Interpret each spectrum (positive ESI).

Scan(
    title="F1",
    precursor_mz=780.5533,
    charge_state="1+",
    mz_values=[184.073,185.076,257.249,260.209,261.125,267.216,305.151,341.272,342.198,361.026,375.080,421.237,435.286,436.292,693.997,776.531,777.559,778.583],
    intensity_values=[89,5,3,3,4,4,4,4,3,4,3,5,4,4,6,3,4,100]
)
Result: [M+H]+ of PC 36:5, C44H78NO8P (rule-based lipid annotation). Elutes at 10.2 min.
Assigned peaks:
  421.237 = C27H33O4+
  184.073 = C5H15NO4P+

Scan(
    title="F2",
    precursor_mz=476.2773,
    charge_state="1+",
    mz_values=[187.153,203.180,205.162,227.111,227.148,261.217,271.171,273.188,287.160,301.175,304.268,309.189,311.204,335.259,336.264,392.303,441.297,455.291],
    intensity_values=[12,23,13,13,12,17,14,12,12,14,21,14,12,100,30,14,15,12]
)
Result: Fragments are those of a lysophosphatidylethanolamine. Mass fits LPE 18:3, C23H42NO7P, as [M+H]+. The chain is known only by its carbons and double bonds. Elutes at 5.9 min.
Assigned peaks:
  203.180 = C15H23+

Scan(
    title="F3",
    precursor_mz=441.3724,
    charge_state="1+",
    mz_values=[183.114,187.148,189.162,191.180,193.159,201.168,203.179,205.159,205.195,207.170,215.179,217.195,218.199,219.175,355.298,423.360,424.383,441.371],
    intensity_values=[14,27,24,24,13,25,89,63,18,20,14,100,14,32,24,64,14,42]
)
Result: Composition C30H49O2+; not identified further. (p = 1.00). Elutes at 8.7 min.
Assigned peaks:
  441.371 = precursor
  423.360 = C30H47O+
  355.298 = C25H39O+
  219.175 = C15H23O+
  217.195 = C16H25+
  215.179 = C16H23+
  205.195 = C15H25+
  205.159 = C14H21O+
  203.179 = C15H23+
  193.159 = C13H21O+
  191.180 = C14H23+
  187.148 = C14H19+

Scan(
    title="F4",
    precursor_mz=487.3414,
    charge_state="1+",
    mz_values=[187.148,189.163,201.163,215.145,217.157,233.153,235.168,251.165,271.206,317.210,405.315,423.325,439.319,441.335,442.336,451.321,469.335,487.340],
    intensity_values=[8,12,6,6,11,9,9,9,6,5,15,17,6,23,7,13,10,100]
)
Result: C30H47O5+; most likely C30H46O5 as [M+H]+. No structure assigned. Class: Prenol lipids. (p = 0.98). Elutes at 5.8 min.
Assigned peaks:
  487.340 = precursor
  451.321 = C30H43O3+
  441.335 = C29H45O3+
  439.319 = C29H43O3+
  423.325 = C29H43O2+
  405.315 = C29H41O+
  317.210 = C20H29O3+
  271.206 = C19H27O+
  251.165 = C15H23O3+
  235.168 = C15H23O2+
  233.153 = C15H21O2+
  201.163 = C15H21+
  189.163 = C14H21+
  187.148 = C14H19+

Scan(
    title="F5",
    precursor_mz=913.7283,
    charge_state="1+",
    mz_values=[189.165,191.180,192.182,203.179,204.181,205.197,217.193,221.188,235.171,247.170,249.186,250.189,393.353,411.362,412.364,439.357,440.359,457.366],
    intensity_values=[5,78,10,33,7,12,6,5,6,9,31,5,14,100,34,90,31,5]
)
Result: Composition C60H97O6+; not identified further. (p = 0.96). Elutes at 7.9 min.
Assigned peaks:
  457.366 = C30H49O3+
  439.357 = C30H47O2+
  411.362 = C29H47O+
  393.353 = C29H45+
  249.186 = C16H25O2+
  247.170 = C16H23O2+
  203.179 = C15H23+
  191.180 = C14H23+

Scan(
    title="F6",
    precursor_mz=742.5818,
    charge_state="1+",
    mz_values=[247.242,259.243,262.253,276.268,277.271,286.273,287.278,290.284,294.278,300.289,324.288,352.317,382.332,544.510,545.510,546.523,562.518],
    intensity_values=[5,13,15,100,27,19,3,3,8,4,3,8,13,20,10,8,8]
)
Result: Lipid HexCer 36:2;O3 (C42H79NO9, [M+H]+); chains and positions are not fixed. (p = 0.95). Elutes at 10.0 min.
Assigned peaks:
  562.518 = C36H68NO3+
  546.523 = C36H68NO2+
  545.510 = C40H65+
  544.510 = C36H66NO2+
  382.332 = C23H44NO3+
  300.289 = C18H38NO2+
  294.278 = C19H36NO+
  286.273 = C17H36NO2+
  276.268 = C19H34N+
  262.253 = C18H32N+
  259.243 = C19H31+
  247.242 = C18H31+

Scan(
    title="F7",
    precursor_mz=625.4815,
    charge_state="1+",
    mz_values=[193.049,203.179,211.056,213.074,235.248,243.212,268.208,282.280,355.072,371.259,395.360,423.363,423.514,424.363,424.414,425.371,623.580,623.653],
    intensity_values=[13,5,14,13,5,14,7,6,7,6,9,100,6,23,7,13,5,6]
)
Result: Composition C40H65O5+; not identified further. Class: Prenol lipids. (p = 0.95). Elutes at 10.5 min.
Assigned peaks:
  423.363 = C30H47O+
  371.259 = C24H35O3+
  203.179 = C15H23+
  193.049 = C10H9O4+

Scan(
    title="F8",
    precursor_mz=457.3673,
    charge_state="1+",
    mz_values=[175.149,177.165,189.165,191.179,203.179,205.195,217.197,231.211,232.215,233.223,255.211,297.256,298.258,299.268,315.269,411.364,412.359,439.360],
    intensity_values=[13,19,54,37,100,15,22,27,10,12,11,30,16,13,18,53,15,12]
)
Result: C30H49O3+; most likely C30H48O3 as [M+H]+. No structure assigned. (p = 0.92). Elutes at 7.9 min.
Assigned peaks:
  411.364 = C29H47O+
  315.269 = C22H35O+
  297.256 = C22H33+
  255.211 = C19H27+
  231.211 = C17H27+
  205.195 = C15H25+
  203.179 = C15H23+
  191.179 = C14H23+
  175.149 = C13H19+

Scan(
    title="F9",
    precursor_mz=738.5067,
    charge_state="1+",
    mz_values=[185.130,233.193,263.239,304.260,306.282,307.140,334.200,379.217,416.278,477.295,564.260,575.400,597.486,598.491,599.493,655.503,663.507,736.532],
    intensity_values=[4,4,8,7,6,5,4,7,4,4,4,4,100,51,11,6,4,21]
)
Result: PE 36:5, C41H72NO8P, [M+H]+; phosphatidylethanolamine by its class-specific fragments. Elutes at 9.6 min.
Assigned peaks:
  655.503 = C38H72O6P+
  597.486 = C39H65O4+

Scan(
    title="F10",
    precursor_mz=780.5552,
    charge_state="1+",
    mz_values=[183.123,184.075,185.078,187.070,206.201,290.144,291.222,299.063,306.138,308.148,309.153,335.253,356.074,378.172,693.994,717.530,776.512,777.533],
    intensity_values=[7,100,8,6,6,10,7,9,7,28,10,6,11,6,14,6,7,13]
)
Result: Fragments are those of a phosphatidylcholine. Mass fits PC 36:5, C44H78NO8P, as [M+H]+. Elutes at 10.4 min.
Assigned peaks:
  308.148 = C16H22NO5+
  184.075 = C12H10NO+

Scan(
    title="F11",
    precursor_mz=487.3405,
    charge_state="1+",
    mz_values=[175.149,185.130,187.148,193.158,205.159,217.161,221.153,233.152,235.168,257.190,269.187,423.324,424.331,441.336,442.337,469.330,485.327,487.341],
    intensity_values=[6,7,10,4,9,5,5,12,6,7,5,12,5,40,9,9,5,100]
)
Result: Composition C30H47O5+; not identified further. (p = 0.99). Elutes at 5.5 min.
Assigned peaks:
  487.341 = precursor
  469.330 = C30H45O4+
  441.336 = C29H45O3+
  424.331 = C29H44O2+•
  423.324 = C29H43O2+
  257.190 = C18H25O+
  235.168 = C15H23O2+
  221.153 = C14H21O2+
  205.159 = C14H21O+
  193.158 = C13H21O+
  187.148 = C14H19+
  175.149 = C13H19+

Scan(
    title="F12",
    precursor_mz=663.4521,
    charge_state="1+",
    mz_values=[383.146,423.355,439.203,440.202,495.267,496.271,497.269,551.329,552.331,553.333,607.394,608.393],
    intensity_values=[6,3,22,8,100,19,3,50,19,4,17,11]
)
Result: Neutral formula C42H63O4P ([M+H]+); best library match Tris(2,4-di-tert-butylphenyl)phosphate, SMILES CC(C)(C)c1ccc(OP(=O)(Oc2ccc(C(C)(C)C)cc2C(C)(C)C)Oc2ccc(C(C)(C)C)cc2C(C)(C)C)c(C(C)(C)C)c1. Compound class: Organic phosphoric acids and derivatives. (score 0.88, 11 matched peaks). Elutes at 11.3 min.
Assigned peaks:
  551.329 = C34H48O4P+
  495.267 = C30H40O4P+
  439.203 = C26H32O4P+

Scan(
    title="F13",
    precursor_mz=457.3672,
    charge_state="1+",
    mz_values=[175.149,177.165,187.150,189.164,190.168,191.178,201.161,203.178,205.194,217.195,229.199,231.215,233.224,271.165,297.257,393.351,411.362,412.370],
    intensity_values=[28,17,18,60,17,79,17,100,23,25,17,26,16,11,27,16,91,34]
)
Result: C30H49O3+; most likely C30H48O3 as [M+H]+. No structure assigned. (p = 0.94). Elutes at 7.9 min.
Assigned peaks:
  412.370 = C29H48O+•
  411.362 = C29H47O+
  393.351 = C29H45+
  297.257 = C22H33+
  217.195 = C16H25+
  203.178 = C15H23+
  191.178 = C14H23+
  189.164 = C14H21+

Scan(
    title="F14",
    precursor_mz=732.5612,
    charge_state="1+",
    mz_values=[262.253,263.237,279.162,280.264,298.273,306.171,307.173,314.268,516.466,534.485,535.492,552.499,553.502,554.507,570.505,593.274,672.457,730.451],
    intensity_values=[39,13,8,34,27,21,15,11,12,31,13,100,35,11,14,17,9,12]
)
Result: C40H78NO10+; most likely C40H77NO10 as [M+H]+. No structure assigned. Class: Sphingolipids. (p = 0.98). Elutes at 9.2 min.
Assigned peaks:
  552.499 = C34H66NO4+
  534.485 = C34H64NO3+
  314.268 = C18H36NO3+
  306.171 = C17H24NO4+
  298.273 = C18H36NO2+
  280.264 = C18H34NO+
  263.237 = C18H31O+
  262.253 = C18H32N+

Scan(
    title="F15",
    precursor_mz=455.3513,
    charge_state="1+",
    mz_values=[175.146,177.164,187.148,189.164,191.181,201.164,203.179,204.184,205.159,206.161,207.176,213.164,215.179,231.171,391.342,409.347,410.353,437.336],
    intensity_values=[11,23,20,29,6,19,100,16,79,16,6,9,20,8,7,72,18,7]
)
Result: Composition C30H47O3+; not identified further. Class: Prenol lipids. (p = 1.00). Elutes at 6.7 min.
Assigned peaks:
  409.347 = C29H45O+
  215.179 = C16H23+
  213.164 = C16H21+
  205.159 = C14H21O+
  203.179 = C15H23+
  201.164 = C15H21+
  189.164 = C14H21+
  187.148 = C14H19+
  177.164 = C13H21+

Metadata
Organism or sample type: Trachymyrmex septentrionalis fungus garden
Mass spectrometer: maXis
Study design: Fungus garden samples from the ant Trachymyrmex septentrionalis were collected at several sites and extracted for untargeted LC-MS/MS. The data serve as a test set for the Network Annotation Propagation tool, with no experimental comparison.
Method: C18 reversed phase, ESI, maXis Q-TOF
Material: fungus garden
Extract: dichloromethane/methanol
Study: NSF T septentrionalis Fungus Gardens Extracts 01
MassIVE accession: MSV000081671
